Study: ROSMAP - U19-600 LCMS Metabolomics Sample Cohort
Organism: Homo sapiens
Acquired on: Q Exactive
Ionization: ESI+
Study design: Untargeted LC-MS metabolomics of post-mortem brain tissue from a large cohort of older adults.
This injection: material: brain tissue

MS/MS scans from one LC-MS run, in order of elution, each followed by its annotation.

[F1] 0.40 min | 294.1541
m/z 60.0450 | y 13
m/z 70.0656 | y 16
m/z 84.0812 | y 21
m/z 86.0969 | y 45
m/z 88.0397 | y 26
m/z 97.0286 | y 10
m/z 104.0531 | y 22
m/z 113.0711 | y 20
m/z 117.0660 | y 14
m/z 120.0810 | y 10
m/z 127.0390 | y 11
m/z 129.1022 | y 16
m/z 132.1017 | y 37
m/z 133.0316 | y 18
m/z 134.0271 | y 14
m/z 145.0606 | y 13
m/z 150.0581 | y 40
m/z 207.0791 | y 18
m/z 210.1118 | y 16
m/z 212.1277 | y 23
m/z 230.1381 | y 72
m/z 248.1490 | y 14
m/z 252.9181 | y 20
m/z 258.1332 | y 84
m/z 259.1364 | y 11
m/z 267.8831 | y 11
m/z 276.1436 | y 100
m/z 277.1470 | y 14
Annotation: The ion is C12H24NO7+.
Assigned peaks: 60.0450: C2H6NO+; 70.0656: C4H8N+; 84.0812: C5H10N+; 86.0969: C5H12N+; 88.0397: C3H6NO2+; 97.0286: C5H5O2+ (C7H19NO5 lost); 120.0810: C8H10N+ (C4H14O7 lost); 127.0390: C6H7O3+ (C6H17NO4 lost); 132.1017: C6H14NO2+ (C6H10O5 lost); 210.1118: C11H16NO3+ (CH8O4 lost); 212.1277: C11H18NO3+ (CH6O4 lost); 230.1381: C11H20NO4+ (CH2O2 + H2O lost); 248.1490: C11H22NO5+ (CH2O2 lost); 258.1332: C12H20NO5+ (2 H2O lost); 276.1436: C12H22NO6+ (H2O lost)

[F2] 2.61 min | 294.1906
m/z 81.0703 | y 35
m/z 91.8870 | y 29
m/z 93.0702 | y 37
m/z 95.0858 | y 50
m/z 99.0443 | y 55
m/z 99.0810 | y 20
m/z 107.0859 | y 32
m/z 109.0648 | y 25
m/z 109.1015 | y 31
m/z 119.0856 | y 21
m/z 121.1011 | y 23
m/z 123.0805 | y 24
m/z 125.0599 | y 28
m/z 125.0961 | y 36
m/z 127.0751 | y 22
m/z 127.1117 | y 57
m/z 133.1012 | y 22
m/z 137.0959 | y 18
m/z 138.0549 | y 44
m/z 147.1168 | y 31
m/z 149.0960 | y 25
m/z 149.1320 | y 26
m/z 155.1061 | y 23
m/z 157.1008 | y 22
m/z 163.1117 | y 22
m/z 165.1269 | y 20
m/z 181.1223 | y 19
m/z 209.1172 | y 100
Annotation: The ion is C13H28NO6+.
Assigned peaks: 81.0703: C6H9+; 93.0702: C7H9+; 95.0858: C7H11+ (C6H17NO6 lost); 99.0443: C5H7O2+ (C8H21NO4 lost); 99.0810: C6H11O+ (C7H17NO5 lost); 107.0859: C8H11+ (C5H17NO6 lost); 109.0648: C7H9O+ (C6H19NO5 lost); 109.1015: C8H13+ (C5H15NO6 lost); 119.0856: C9H11+ (C4H17NO6 lost); 121.1011: C9H13+ (C4H15NO6 lost); 123.0805: C8H11O+ (C5H17NO5 lost); 125.0599: C7H9O2+ (C6H19NO4 lost); 125.0961: C8H13O+ (C5H15NO5 lost); 127.0751: C7H11O2+ (C6H17NO4 lost); 127.1117: C8H15O+ (C5H13NO5 lost); 133.1012: C10H13+ (C3H15NO6 lost); 137.0959: C9H13O+ (C4H15NO5 lost); 147.1168: C11H15+ (C2H13NO6 lost); 149.0960: C10H13O+ (C3H15NO5 lost); 149.1320: C11H17+ (C2H11NO6 lost); 155.1061: C9H15O2+ (C4H13NO4 lost); 157.1008: C12H13+ (CH15NO6 lost); 163.1117: C11H15O+ (C2H13NO5 lost); 165.1269: C11H17O+ (C2H11NO5 lost); 181.1223: C11H17O2+ (C2H11NO4 lost); 209.1172: C12H17O3+ (CH11NO3 lost)

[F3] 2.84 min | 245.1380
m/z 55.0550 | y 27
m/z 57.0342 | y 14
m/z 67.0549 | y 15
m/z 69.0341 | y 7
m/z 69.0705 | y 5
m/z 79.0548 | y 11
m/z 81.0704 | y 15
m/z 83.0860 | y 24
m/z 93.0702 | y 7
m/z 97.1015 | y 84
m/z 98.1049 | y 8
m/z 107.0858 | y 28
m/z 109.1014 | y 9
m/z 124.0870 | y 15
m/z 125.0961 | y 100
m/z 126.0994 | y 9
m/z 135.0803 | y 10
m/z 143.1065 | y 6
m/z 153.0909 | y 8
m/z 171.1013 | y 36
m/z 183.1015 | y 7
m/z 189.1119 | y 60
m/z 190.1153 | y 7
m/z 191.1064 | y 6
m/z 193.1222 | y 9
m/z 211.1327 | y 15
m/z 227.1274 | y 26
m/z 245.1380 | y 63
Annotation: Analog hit: Diethyl 2-methyl-3-oxosuccinate | CCOC(=O)C(=O)C(C)C(=O)OCC | [M+H]+ | delta +42.0470 | +C3H6. Formula C12H20O5, [M+H]+. The link is tentative.
Assigned peaks: 55.0550: C4H7+ (C8H14O5 lost); 57.0342: C3H5O+ (C9H16O4 lost); 67.0549: C5H7+ (C7H14O5 lost); 69.0341: C4H5O+ (C8H16O4 lost); 69.0705: C5H9+ (C7H12O5 lost); 79.0548: C6H7+ (C6H14O5 lost); 81.0704: C6H9+ (C6H12O5 lost); 83.0860: C6H11+ (C6H10O5 lost); 93.0702: C7H9+ (C5H12O5 lost); 97.1015: C7H13+ (C5H8O5 lost); 107.0858: C8H11+ (C4H10O5 lost); 109.1014: C8H13+ (C4H8O5 lost); 125.0961: C8H13O+ (C4H8O4 lost); 135.0803: C9H11O+ (C3H10O4 lost); 153.0909: C9H13O2+ (C3H8O3 lost); 171.1013: C9H15O3+ (C3H6O2 lost); 189.1119: C9H17O4+ (C3H4O lost); 245.1380: precursor

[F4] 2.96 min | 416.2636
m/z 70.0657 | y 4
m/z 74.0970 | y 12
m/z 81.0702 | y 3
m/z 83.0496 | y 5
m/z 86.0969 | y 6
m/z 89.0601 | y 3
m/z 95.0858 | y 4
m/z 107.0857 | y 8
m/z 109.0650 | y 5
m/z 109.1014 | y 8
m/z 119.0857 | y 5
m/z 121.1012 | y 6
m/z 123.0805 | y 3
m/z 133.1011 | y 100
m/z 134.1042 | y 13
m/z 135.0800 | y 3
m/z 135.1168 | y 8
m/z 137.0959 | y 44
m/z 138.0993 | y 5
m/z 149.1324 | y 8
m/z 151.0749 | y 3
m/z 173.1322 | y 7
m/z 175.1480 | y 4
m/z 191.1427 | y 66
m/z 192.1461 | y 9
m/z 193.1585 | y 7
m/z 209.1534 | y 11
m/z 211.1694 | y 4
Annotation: Ion C21H38NO7+, likely [M+NH4]+ of C21H34O7; structure open.
Assigned peaks: 83.0496: C5H7O+; 107.0857: C8H11+; 109.0650: C7H9O+; 109.1014: C8H13+; 119.0857: C9H11+; 121.1012: C9H13+; 133.1011: C10H13+; 135.1168: C10H15+; 137.0959: C9H13O+; 149.1324: C11H17+; 173.1322: C13H17+; 175.1480: C13H19+; 191.1427: C13H19O+; 193.1585: C13H21O+; 209.1534: C13H21O2+; 211.1694: C13H23O2+

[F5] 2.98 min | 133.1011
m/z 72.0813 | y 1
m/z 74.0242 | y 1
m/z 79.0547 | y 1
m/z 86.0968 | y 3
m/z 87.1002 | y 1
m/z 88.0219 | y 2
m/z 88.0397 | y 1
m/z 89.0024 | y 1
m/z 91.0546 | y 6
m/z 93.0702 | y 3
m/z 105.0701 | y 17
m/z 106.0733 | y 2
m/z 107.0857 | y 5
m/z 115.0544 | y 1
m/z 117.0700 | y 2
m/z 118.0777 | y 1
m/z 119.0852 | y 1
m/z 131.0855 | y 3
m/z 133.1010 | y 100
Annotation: The ion is best explained as C10H13+. Co-elutes with F4, which gives this ion as a fragment: possibly formed in the source.
Assigned peaks: 79.0547: C6H7+ (C4H6 lost); 91.0546: C7H7+ (C3H6 lost); 93.0702: C7H9+ (C3H4 lost); 105.0701: C8H9+ (C2H4 lost); 107.0857: C8H11+ (C2H2 lost); 117.0700: C9H9+ (CH4 lost); 133.1010: precursor

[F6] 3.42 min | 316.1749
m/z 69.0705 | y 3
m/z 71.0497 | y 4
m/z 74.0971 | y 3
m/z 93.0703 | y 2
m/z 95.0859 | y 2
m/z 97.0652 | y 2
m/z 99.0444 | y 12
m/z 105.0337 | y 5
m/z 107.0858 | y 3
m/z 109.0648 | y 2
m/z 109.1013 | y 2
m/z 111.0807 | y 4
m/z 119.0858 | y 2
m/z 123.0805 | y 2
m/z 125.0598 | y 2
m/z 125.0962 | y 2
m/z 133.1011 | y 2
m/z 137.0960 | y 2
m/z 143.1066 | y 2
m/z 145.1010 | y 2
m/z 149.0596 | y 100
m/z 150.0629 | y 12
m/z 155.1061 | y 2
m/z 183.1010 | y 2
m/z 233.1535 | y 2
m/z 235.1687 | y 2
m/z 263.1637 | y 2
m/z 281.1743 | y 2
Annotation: Ion C15H26NO6+, likely [M+NH4]+ of C15H22O6; structure open.
Assigned peaks: 99.0444: C5H7O2+; 105.0337: C7H5O+; 149.0596: C9H9O2+ (C6H17NO4 lost)
Chance of each structure for C15H22O6 [M+NH4]+: 0.35 2-[2-[2-(2-hydroxyethoxy)ethoxy]ethoxy]ethyl benzoate, O=C(OCCOCCOCCOCCO)c1ccccc1; 0.65 not listed

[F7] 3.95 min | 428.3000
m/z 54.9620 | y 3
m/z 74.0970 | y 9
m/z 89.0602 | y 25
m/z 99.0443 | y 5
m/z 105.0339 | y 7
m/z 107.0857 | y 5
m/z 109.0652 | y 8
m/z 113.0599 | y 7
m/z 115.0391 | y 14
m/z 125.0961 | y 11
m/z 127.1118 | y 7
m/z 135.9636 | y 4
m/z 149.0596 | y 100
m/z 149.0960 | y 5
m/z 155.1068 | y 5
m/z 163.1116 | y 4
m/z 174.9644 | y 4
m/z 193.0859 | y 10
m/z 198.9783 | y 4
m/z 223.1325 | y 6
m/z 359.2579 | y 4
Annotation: Ion C23H42NO6+, likely [M+NH4]+ of C23H38O6; structure open.
Assigned peaks: 99.0443: C5H7O2+; 105.0339: C7H5O+; 107.0857: C8H11+; 109.0652: C7H9O+; 113.0599: C6H9O2+; 115.0391: C5H7O3+; 125.0961: C8H13O+; 127.1118: C8H15O+; 149.0596: C9H9O2+; 149.0960: C10H13O+; 155.1068: C9H15O2+; 193.0859: C11H13O3+; 223.1325: C13H19O3+
Chance of each structure for C23H38O6 [M+NH4]+: 0.21 2-[2-[2-(2-octoxyethoxy)ethoxy]ethoxy]ethyl benzoate, CCCCCCCCOCCOCCOCCOCCOC(=O)c1ccccc1 (in silico); 0.03 CC(C)(C)c1cc(CCC(=O)OCCOCCOCCO)cc(C(C)(C)C)c1O; 0.76 not listed

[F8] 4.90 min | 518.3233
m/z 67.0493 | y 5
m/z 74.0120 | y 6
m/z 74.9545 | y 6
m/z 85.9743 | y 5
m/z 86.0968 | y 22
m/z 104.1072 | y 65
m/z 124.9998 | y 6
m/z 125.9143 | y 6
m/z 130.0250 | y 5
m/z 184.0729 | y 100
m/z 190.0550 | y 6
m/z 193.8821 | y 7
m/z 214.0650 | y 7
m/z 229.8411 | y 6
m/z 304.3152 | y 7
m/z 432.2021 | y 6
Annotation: lysophosphatidylcholine; LPC 18:3; C26H48NO7P; [M+H]+.
Assigned peaks: 86.0968: C5H12N+; 104.1072: C5H14NO+; 124.9998: C2H6O4P+; 184.0729: C5H15NO4P+
